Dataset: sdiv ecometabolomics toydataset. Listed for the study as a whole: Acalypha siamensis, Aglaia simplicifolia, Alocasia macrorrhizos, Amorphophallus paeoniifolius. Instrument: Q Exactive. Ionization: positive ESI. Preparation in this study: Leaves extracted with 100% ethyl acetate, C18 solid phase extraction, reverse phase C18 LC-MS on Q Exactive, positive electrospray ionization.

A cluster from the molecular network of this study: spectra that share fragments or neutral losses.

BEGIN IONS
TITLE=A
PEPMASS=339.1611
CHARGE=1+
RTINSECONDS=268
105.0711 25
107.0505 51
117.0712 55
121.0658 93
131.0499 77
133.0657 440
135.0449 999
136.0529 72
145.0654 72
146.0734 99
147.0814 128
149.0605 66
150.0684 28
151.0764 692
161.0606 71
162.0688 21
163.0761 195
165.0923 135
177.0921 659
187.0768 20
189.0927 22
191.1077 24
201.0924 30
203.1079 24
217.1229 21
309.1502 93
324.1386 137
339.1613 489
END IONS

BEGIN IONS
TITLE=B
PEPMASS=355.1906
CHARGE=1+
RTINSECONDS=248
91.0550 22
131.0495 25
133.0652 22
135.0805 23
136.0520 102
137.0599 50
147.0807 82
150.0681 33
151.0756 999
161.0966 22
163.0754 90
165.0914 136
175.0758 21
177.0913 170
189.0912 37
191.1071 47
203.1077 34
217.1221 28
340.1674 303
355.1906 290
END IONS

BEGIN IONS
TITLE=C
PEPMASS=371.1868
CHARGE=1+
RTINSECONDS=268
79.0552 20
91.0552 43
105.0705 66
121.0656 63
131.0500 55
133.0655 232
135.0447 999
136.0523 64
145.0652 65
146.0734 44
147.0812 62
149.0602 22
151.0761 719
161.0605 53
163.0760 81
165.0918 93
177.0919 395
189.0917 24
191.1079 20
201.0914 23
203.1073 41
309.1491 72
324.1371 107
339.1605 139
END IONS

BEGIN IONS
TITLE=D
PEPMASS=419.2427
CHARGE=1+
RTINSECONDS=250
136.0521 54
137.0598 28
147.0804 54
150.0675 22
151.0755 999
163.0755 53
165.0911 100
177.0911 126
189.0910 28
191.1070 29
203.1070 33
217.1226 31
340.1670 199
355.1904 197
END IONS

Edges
B to D: +64.0520, +C2H8O2
A to B: +16.0295, +CH4
A to C: +32.0257, +CH4O

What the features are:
D: Main product ions: 355.1904 C22H27O4+, 177.0911 C11H13O2+, 151.0755 C9H11O2+. [M+H]+, C24H34O6, COCC(Cc1ccc(OC)c(OC)c1)C(COC)Cc1ccc(OC)c(OC)c1, 4-[(2R,3R)-3-[(3,4-dimethoxyphenyl)methyl]-4-methoxy-2-(methoxymethyl)butyl]-1,2-dimethoxybenzene [level 2]
B: Ion formula C22H27O4+; adduct and structure open. Co-elutes with D, which gives this ion as a fragment: possibly formed in the source.
A: Fragment formulas: 177.0921 C11H13O2+, 151.0764 C9H11O2+, 135.0449 C8H7O2+, 133.0657 C9H9O+. Ion formula C21H23O4+; adduct and structure open. (p = 0.99)
C: Assigned ions: 339.1605 C21H23O4+, 177.0919 C11H13O2+, 165.0918 C10H13O2+, 151.0761 C9H11O2+, 135.0447 C8H7O2+, 133.0655 C9H9O+. Ion formula C22H27O5+; adduct and structure open. (p = 0.99)
